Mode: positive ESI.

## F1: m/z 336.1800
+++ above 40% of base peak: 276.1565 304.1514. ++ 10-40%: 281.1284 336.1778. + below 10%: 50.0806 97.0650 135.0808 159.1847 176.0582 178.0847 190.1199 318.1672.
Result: Unassigned. Elutes at 5.0 min.

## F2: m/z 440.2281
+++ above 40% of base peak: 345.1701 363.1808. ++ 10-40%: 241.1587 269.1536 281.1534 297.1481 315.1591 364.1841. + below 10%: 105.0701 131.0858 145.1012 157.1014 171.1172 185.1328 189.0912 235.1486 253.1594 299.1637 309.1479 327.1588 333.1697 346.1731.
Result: C22H34NO8+; most likely C22H30O8 as [M+NH4]+. No structure assigned. Class: Prenol lipids. (p = 0.98). Elutes at 5.0 min.
Fragment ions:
105.0701 C8H9+
185.1328 C14H17+
241.1587 C17H21O+
281.1534 C19H21O2+
297.1481 C19H21O3+
299.1637 C19H23O3+
309.1479 C20H21O3+
315.1591 C19H23O4+
327.1588 C20H23O4+
345.1701 C20H25O5+ loss of C2H9NO3
363.1808 C20H27O6+ loss of C2H7NO2

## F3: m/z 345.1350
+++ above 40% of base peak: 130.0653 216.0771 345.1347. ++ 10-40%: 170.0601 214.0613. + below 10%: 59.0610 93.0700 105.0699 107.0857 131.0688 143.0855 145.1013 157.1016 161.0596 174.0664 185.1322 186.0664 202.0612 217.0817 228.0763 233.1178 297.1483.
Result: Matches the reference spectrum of Glyantrypine. Formula C20H16N4O2, ion [M+H]+, structure O=C1NCc2nc3ccccc3c(=O)n2C1Cc1c[nH]c2ccccc12. Isomers are not excluded. Elutes at 5.1 min.
Fragment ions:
130.0653 C9H8N+ indolylmethyl (quinolinium)
170.0601 C11H8NO+
174.0664 C9H8N3O+
186.0664 C10H8N3O+
202.0612 C10H8N3O2+
214.0613 C11H8N3O2+ (piece *C1C(=O)NCc2nc3ccccc3c(=O)n21)
216.0771 C11H10N3O2+ (piece *C1C(=O)NCc2nc3ccccc3c(=O)n21)
228.0763 C12H10N3O2+ (piece *CC1C(=O)NCc2nc3ccccc3c(=O)n21)
345.1347 precursor

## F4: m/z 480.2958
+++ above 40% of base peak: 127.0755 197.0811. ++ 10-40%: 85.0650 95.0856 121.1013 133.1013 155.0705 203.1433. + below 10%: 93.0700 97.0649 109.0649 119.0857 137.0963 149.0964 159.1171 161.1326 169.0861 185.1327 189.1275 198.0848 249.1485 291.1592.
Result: C26H42NO7+; most likely C26H38O7 as [M+NH4]+. No structure assigned. Class: Pyrans. (p = 0.98). Elutes at 5.1 min.
Chance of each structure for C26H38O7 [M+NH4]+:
COc1c(C)c(C(C)(O)C=C(C)C(O)C(C)=CC2(C)OC(C)C3(C)C(C)OC23)oc(=O)c1C (in silico), p=0.11
something else, p=0.89
Fragment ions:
85.0650 C5H9O+
93.0700 C7H9+
95.0856 C7H11+
97.0649 C6H9O+
109.0649 C7H9O+
119.0857 C9H11+
121.1013 C9H13+
127.0755 C7H11O2+
133.1013 C10H13+
137.0963 C9H13O+
149.0964 C10H13O+
155.0705 C8H11O3+
159.1171 C12H15+
161.1326 C12H17+
169.0861 C9H13O3+
185.1327 C14H17+
189.1275 C13H17O+
197.0811 C10H13O4+
203.1433 C14H19O+
249.1485 C15H21O3+
291.1592 C17H23O4+

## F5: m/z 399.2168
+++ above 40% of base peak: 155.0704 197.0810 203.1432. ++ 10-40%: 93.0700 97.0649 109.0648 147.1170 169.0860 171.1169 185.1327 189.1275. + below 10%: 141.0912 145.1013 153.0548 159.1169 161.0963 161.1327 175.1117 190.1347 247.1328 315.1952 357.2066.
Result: The ion is C24H31O5+. Class: Fatty Acyls. (p = 1.00). Elutes at 5.1 min.
Chance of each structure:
Penicyrone B, COc1c(C)c(C(C)(O)C=C(C)C(O)C(C)=CC2(C)OC(C)C3(C)OC23)oc(=O)c1C as [M+H-2H2O]+, p=0.22
Verrucosidin, COc1c(C)c(C2(C)OC2C(C)=CC(C)=CC2(C)OC(C)C3(C)OC23)oc(=O)c1C as [M+H-H2O]+, p=0.19
Verrucosidinol, COc1c(C)c(C(C)(O)C(O)C(C)=CC(C)=CC2(C)OC(C)C3(C)OC23)oc(=O)c1C as [M+H-2H2O]+, p=0.16
something else, p=0.43
Fragment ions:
93.0700 C7H9+
97.0649 C6H9O+
109.0648 C7H9O+
141.0912 C8H13O2+
145.1013 C11H13+
147.1170 C11H15+
153.0548 C8H9O3+
155.0704 C8H11O3+
159.1169 C12H15+
161.0963 C11H13O+
161.1327 C12H17+
169.0860 C9H13O3+
171.1169 C13H15+
175.1117 C12H15O+
185.1327 C14H17+
189.1275 C13H17O+
197.0810 C10H13O4+
203.1432 C14H19O+
247.1328 C15H19O3+
315.1952 C20H27O3+ loss of C4H4O2
357.2066 C22H29O4+ loss of C2H2O

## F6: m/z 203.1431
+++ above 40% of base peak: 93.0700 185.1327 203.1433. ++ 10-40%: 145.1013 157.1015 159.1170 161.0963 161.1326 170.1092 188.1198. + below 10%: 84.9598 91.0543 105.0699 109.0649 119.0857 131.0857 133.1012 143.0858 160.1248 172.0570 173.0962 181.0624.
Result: The ion is C14H19O+. (p = 1.00). Elutes at 5.1 min.
Fragment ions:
91.0543 C7H7+
93.0700 C7H9+
105.0699 C8H9+ loss of C6H10O
109.0649 C7H9O+ loss of C7H10
119.0857 C9H11+ loss of C5H8O
131.0857 C10H11+ loss of C4H8O
133.1012 C10H13+ loss of C4H6O
143.0858 C11H11+ loss of C3H8O
145.1013 C11H13+ loss of C3H6O
157.1015 C12H13+ loss of C2H6O
159.1170 C12H15+ loss of C2H4O
161.0963 C11H13O+ loss of C3H6
161.1326 C12H17+ loss of C2H2O
170.1092 C13H14+•
173.0962 C12H13O+ loss of C2H6
185.1327 C14H17+ loss of H2O
188.1198 C13H16O+•
203.1433 precursor

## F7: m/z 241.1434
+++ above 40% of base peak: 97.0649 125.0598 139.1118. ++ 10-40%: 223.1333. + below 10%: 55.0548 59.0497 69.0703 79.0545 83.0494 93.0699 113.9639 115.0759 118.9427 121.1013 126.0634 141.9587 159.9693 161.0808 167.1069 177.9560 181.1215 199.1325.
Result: The ion is C13H21O4+. (p = 0.97). Elutes at 5.1 min.
Fragment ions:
55.0548 C4H7+
69.0703 C5H9+
93.0699 C7H9+
97.0649 C6H9O+
121.1013 C9H13+
125.0598 C7H9O2+
139.1118 C9H15O+
223.1333 C13H19O3+ loss of H2O

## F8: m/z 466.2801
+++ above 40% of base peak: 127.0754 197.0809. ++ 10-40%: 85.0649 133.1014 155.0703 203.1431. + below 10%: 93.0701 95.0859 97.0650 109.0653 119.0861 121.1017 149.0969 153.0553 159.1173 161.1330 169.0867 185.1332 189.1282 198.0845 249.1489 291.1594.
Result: C25H40NO7+; most likely C25H36O7 as [M+NH4]+. No structure assigned. Class: Pyrans. (p = 0.99). Elutes at 5.1 min.
Chance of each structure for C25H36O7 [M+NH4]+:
Methyl penicyrone, COc1c(C)c(C(C)(O)C=C(C)C(OC)C(C)=CC2(C)OC(C)C3(C)OC23)oc(=O)c1C, p=0.43
Methyl isoverrucosidinol, COc1c(C)c(C(C)(O)C(OC)C(C)=CC(C)=CC2(C)OC(C)C3(C)OC23)oc(=O)c1C, p=0.22
something else, p=0.35
Fragment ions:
85.0649 C5H9O+
95.0859 C7H11+
97.0650 C6H9O+
119.0861 C9H11+
121.1017 C9H13+
127.0754 C7H11O2+
133.1014 C10H13+
149.0969 C10H13O+
155.0703 C8H11O3+
169.0867 C9H13O3+
189.1282 C13H17O+
197.0809 C10H13O4+
203.1431 C14H19O+
249.1489 C15H21O3+

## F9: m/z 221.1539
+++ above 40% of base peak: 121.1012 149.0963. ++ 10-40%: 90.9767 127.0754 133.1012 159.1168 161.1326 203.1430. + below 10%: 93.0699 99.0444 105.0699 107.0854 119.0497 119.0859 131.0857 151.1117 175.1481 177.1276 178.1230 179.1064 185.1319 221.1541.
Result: The ion is C14H21O2+. (p = 0.99). Elutes at 5.1 min.
Fragment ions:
93.0699 C7H9+
99.0444 C5H7O2+
105.0699 C8H9+
107.0854 C8H11+
119.0497 C8H7O+
119.0859 C9H11+
121.1012 C9H13+
127.0754 C7H11O2+ loss of C7H10
131.0857 C10H11+ loss of C4H10O2
133.1012 C10H13+ loss of C4H8O2
149.0963 C10H13O+ loss of C4H8O
151.1117 C10H15O+ loss of C4H6O
159.1168 C12H15+ loss of C2H6O2
161.1326 C12H17+ loss of C2H4O2
175.1481 C13H19+ loss of CH2O2
177.1276 C12H17O+ loss of C2H4O
179.1064 C11H15O2+ loss of C3H6
185.1319 C14H17+ loss of 2 H2O
203.1430 C14H19O+ loss of H2O
221.1541 precursor

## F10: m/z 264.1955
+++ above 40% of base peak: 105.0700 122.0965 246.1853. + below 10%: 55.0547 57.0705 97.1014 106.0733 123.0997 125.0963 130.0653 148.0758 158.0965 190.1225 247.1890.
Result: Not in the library, but it fragments like 3-hydroxynonanoyl phenethylamine (CCCCCCC(O)CC(=O)NCCc1ccccc1) offset by -14.0157 = -CH2. Ion C16H26NO2+, neutral C16H25NO2. Suggests one CH2 fewer (demethylated form or lower homolog). Elutes at 5.1 min.
Fragment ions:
55.0547 C4H7+
57.0705 C4H9+
97.1014 C7H13+
105.0700 C8H9+
122.0965 C8H12N+
125.0963 C8H13O+
130.0653 C9H8N+
148.0758 C9H10NO+
190.1225 C12H16NO+ loss of C4H10O
246.1853 C16H24NO+ loss of H2O

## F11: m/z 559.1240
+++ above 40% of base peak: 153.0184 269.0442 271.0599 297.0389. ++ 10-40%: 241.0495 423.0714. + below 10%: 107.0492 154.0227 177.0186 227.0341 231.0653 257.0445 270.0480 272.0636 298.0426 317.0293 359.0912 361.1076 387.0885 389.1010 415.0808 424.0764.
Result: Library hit: Garcinia biflavonoid 1; C30H22O11; [M+H]+; O=C1c2c(O)cc(O)c(C3C(=O)c4c(O)cc(O)cc4OC3c3ccc(O)cc3)c2OC(c2ccc(O)cc2)C1O. The isomer O=C1C(O)c2c(O)cc(O)c(C3C(=O)c4c(O)cc(O)cc4OC3c3ccc(O)cc3)c2OC1c1ccc(O)cc1 fits about as well. Elutes at 5.2 min.
Fragment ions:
107.0492 C7H7O+
153.0184 C7H5O4+
177.0186 C9H5O4+
227.0341 C13H7O4+
231.0653 C13H11O4+
241.0495 C14H9O4+
257.0445 C14H9O5+
269.0442 C15H9O5+
271.0599 C15H11O5+
297.0389 C16H9O6+
317.0293 C15H9O8+
359.0912 C22H15O5+
361.1076 C22H17O5+
389.1010 C23H17O6+
415.0808 C24H15O7+
423.0714 C22H15O9+

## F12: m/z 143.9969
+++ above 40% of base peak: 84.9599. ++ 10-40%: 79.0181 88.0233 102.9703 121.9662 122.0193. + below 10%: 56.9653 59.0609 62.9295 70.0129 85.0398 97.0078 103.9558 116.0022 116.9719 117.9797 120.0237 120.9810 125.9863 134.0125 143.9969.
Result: Unknown. Elutes at 5.2 min.

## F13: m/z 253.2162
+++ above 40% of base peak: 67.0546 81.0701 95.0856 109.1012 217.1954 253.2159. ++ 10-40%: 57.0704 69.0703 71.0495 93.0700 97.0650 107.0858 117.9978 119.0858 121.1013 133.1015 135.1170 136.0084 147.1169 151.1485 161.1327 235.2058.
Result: The ion is C16H29O2+. (p = 1.00). Elutes at 5.2 min.
Fragment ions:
57.0704 C4H9+
67.0546 C5H7+
69.0703 C5H9+
71.0495 C4H7O+
81.0701 C6H9+
93.0700 C7H9+
95.0856 C7H11+
97.0650 C6H9O+
107.0858 C8H11+
109.1012 C8H13+
119.0858 C9H11+
121.1013 C9H13+
133.1015 C10H13+
135.1170 C10H15+
151.1485 C11H19+
217.1954 C16H25+ loss of 2 H2O
235.2058 C16H27O+ loss of H2O
253.2159 precursor

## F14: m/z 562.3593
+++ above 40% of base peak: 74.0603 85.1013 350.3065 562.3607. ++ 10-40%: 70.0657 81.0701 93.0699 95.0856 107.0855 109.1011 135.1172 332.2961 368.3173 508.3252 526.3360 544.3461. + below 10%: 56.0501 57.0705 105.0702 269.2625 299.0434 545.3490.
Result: The ion is C28H52NO10+. Class: Carboxylic acids and derivatives. (p = 0.99). Elutes at 5.2 min.
Chance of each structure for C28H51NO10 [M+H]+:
CCCCC(C)C(=O)C(CC(C)CC(O)CCCCCC(O)C(O)C(C)N)OC(=O)CC(CC(=O)O)C(=O)O, p=0.08
CCCCC(C)C(=O)C(CC(C)CC(O)CCCCC(O)CC(O)C(C)N)OC(=O)CC(CC(=O)O)C(=O)O (in silico), p=0.04
CCCCC(C)C(=O)C(CC(C)CCCCCCC(O)C(O)C(O)C(C)N)OC(=O)CC(CC(=O)O)C(=O)O (in silico), p=0.03
something else, p=0.85
Fragment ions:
56.0501 C3H6N+
57.0705 C4H9+
70.0657 C4H8N+
74.0603 C3H8NO+
81.0701 C6H9+
85.1013 C6H13+
93.0699 C7H9+
95.0856 C7H11+
105.0702 C8H9+
107.0855 C8H11+
109.1011 C8H13+
135.1172 C10H15+
332.2961 C22H38NO+
350.3065 C22H40NO2+
368.3173 C22H42NO3+
526.3360 C28H48NO8+ loss of 2 H2O
562.3607 precursor

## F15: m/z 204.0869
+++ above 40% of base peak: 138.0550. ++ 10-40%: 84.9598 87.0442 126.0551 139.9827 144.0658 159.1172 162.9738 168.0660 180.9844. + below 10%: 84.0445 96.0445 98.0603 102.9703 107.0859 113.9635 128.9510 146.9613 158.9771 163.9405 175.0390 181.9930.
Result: The ion is C8H14NO5+. (p = 1.00). Elutes at 5.2 min.
Chance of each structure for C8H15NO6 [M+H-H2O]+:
N-acetylglucosamine, CC(=O)NC1C(O)OC(CO)C(O)C1O, p=0.28
N-Acetyl-D-Mannosamine, CC(=O)NC(C=O)C(O)C(O)C(O)CO, p=0.16
something else, p=0.56
Fragment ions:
84.0445 C4H6NO+
87.0442 C4H7O2+
96.0445 C5H6NO+
98.0603 C5H8NO+
126.0551 C6H8NO2+ loss of C2H6O3
138.0550 C7H8NO2+ loss of CH6O3
144.0658 C6H10NO3+ loss of C2H4O2
168.0660 C8H10NO3+ loss of 2 H2O

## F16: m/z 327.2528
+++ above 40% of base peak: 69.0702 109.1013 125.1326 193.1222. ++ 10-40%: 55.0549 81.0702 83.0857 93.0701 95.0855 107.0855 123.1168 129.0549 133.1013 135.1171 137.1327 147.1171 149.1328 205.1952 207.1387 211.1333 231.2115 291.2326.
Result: C19H35O4+; most likely C19H34O4 as [M+H]+. No structure assigned. (p = 0.76). Elutes at 5.3 min.
Fragment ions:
55.0549 C4H7+
69.0702 C5H9+
81.0702 C6H9+
83.0857 C6H11+
93.0701 C7H9+
95.0855 C7H11+
107.0855 C8H11+
109.1013 C8H13+
123.1168 C9H15+
125.1326 C9H17+
129.0549 C6H9O3+
133.1013 C10H13+
135.1171 C10H15+
137.1327 C10H17+
147.1171 C11H15+
149.1328 C11H17+
205.1952 C15H25+
211.1333 C12H19O3+
231.2115 C17H27+ loss of C2H8O4
291.2326 C19H31O2+ loss of 2 H2O

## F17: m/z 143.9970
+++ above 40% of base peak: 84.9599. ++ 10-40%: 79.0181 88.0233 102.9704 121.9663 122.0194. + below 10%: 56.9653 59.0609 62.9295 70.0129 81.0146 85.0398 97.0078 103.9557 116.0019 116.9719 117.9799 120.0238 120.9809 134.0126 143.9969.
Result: Not annotated. Elutes at 5.3 min.

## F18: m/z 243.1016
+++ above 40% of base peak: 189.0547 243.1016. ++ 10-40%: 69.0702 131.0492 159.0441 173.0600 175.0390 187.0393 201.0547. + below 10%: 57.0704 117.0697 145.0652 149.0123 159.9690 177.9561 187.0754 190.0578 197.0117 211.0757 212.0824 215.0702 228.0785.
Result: The ion is C15H15O3+. Class: Coumarins and derivatives. (p = 1.00). Elutes at 5.4 min.
Fragment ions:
57.0704 C4H9+
69.0702 C5H9+
131.0492 C9H7O+
145.0652 C10H9O+ loss of C5H6O2
159.0441 C10H7O2+ loss of C5H8O
173.0600 C11H9O2+ loss of C4H6O
175.0390 C10H7O3+ loss of C5H8
187.0393 C11H7O3+ loss of C4H8
189.0547 C11H9O3+ loss of C4H6
201.0547 C12H9O3+ loss of C3H6
243.1016 precursor

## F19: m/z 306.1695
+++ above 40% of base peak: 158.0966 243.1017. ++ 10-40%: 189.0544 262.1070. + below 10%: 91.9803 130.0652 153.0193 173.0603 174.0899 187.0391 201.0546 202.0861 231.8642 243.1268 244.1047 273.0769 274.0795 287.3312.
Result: The ion is C17H24NO4+. Class: Coumarins and derivatives. (p = 0.96). Elutes at 5.4 min.
Fragment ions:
158.0966 C11H12N+
189.0544 C11H9O3+
243.1017 C15H15O3+ loss of C2H9NO
262.1070 C14H16NO4+ loss of C3H8

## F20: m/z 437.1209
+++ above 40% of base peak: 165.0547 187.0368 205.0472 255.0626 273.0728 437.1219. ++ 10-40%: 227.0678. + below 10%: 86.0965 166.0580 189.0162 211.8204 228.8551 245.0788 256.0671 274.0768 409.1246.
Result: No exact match. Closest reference: [7-methyl-6,8-dioxo-3-[(E)-prop-1-enyl]isochromen-7-yl] 4-hydroxy-2-methoxy-6-methylbenzoate, CC=CC1=CC2=CC(=O)C(C)(OC(=O)c3c(C)cc(O)cc3OC)C(=O)C2=CO1 ([M+Na]+ 419.1101), shifted by +18.0106 (+H2O). That gives C22H22NaO8+. The formula is firmer than the structure. Elutes at 5.4 min.
Fragment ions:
165.0547 C9H9O3+
187.0368 C9H8NaO3+
205.0472 C9H10NaO4+
227.0678 C12H12NaO3+
245.0788 C12H14NaO4+
255.0626 C13H12NaO4+
273.0728 C13H14NaO5+
437.1219 precursor

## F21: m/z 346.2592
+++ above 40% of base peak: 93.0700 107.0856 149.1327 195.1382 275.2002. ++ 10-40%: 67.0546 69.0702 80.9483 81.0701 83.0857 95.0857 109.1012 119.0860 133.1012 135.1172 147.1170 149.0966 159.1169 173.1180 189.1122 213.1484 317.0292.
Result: C18H36NO5+; most likely C18H32O5 as [M+NH4]+. No structure assigned. Class: Fatty Acyls. (p = 0.95). Elutes at 5.4 min.
Fragment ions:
67.0546 C5H7+
69.0702 C5H9+
81.0701 C6H9+
83.0857 C6H11+
93.0700 C7H9+
95.0857 C7H11+
107.0856 C8H11+
109.1012 C8H13+
119.0860 C9H11+
133.1012 C10H13+
135.1172 C10H15+
147.1170 C11H15+
149.0966 C10H13O+
149.1327 C11H17+
159.1169 C12H15+
173.1180 C9H17O3+
189.1122 C9H17O4+
213.1484 C12H21O3+
275.2002 C18H27O2+ loss of H9NO3

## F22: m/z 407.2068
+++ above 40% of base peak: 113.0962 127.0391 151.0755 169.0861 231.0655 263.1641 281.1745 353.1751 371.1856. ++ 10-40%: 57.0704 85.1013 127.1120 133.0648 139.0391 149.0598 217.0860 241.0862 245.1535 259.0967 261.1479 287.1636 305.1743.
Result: C22H31O7+; most likely C22H30O7 as [M+H]+. No structure assigned. (p = 0.93). Elutes at 5.4 min.
Chance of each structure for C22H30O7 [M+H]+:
Trichopsistide B, CCCCCCC1OC23CCC(O)C4(O)Oc5cc(C)oc(=O)c5C(CC1O2)C34, p=0.17
something else, p=0.83
Fragment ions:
57.0704 C4H9+
85.1013 C6H13+
113.0962 C7H13O+
127.0391 C6H7O3+
127.1120 C8H15O+
133.0648 C9H9O+
139.0391 C7H7O3+
149.0598 C9H9O2+
151.0755 C9H11O2+
169.0861 C9H13O3+
217.0860 C13H13O3+
231.0655 C13H11O4+
245.1535 C16H21O2+
259.0967 C15H15O4+
261.1479 C16H21O3+
263.1641 C16H23O3+
281.1745 C16H25O4+
287.1636 C18H23O3+
305.1743 C18H25O4+
353.1751 C22H25O4+ loss of 3 H2O
371.1856 C22H27O5+ loss of 2 H2O

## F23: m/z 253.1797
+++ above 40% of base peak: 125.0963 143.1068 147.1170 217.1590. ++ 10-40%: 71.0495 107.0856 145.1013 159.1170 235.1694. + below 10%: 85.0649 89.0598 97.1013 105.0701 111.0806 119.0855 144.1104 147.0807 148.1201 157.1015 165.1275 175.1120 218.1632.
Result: The ion is C15H25O3+. (p = 1.00). Elutes at 5.4 min.
Fragment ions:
71.0495 C4H7O+
85.0649 C5H9O+
97.1013 C7H13+
105.0701 C8H9+
107.0856 C8H11+
111.0806 C7H11O+
125.0963 C8H13O+
143.1068 C8H15O2+
147.1170 C11H15+
157.1015 C12H13+ loss of C3H12O3
159.1170 C12H15+ loss of C3H10O3
165.1275 C11H17O+ loss of C4H8O2
175.1120 C12H15O+ loss of C3H10O2
217.1590 C15H21O+ loss of 2 H2O
235.1694 C15H23O2+ loss of H2O

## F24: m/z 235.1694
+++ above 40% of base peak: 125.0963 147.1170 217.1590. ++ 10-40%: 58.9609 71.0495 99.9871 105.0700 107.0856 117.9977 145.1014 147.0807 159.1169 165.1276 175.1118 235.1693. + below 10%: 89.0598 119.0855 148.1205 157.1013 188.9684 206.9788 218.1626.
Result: The ion is C15H23O2+. (p = 0.99). Elutes at 5.4 min.
Fragment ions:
71.0495 C4H7O+
105.0700 C8H9+
107.0856 C8H11+
119.0855 C9H11+
125.0963 C8H13O+
145.1014 C11H13+ loss of C4H10O2
147.0807 C10H11O+ loss of C5H12O
147.1170 C11H15+ loss of C4H8O2
157.1013 C12H13+ loss of C3H10O2
159.1169 C12H15+ loss of C3H8O2
165.1276 C11H17O+ loss of C4H6O
175.1118 C12H15O+ loss of C3H8O
217.1590 C15H21O+ loss of H2O
235.1693 precursor

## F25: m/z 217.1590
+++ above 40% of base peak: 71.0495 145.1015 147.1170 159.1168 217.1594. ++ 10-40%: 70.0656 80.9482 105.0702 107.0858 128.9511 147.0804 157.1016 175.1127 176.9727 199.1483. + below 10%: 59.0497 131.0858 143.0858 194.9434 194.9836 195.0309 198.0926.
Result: The ion is best explained as C15H21O+. May be an in-source fragment of F23. Elutes at 5.4 min.
Fragment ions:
59.0497 C3H7O+
71.0495 C4H7O+
105.0702 C8H9+
107.0858 C8H11+
131.0858 C10H11+ loss of C5H10O
143.0858 C11H11+ loss of C4H10O
145.1015 C11H13+ loss of C4H8O
147.0804 C10H11O+ loss of C5H10
147.1170 C11H15+ loss of C4H6O
157.1016 C12H13+ loss of C3H8O
159.1168 C12H15+ loss of C3H6O
175.1127 C12H15O+ loss of C3H6
199.1483 C15H19+ loss of H2O
217.1594 precursor

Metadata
Instrument: Q-Exactive plus
Preparation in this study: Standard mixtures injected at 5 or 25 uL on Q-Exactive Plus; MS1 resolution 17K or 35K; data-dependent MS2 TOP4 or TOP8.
Sample metadata: run type: standard; dose: concentration level 1; material: NIH standard mixture; method: MS1 resolution 35K, TOP4
Project: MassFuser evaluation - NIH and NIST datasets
